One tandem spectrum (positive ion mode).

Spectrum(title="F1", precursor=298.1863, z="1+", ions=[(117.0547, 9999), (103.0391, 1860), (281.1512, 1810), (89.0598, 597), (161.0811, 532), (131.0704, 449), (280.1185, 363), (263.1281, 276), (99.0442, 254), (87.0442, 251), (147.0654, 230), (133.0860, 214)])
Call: Ion C12H28NO7+, likely [M+NH4]+ of C12H24O7; structure open. Retention 3.8 min.
Assigned peaks: 89.0598 = C4H9O2+; 103.0391 = C4H7O3+ loss of C8H21NO4; 117.0547 = C5H9O3+ loss of C7H19NO4; 131.0704 = C6H11O3+ loss of C6H17NO4; 161.0811 = C7H13O4+ loss of C5H15NO3

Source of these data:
Source given for the study: Ocean Environmental Samples
Acquired on: Q Exactive
Method: Q Exactive
Title: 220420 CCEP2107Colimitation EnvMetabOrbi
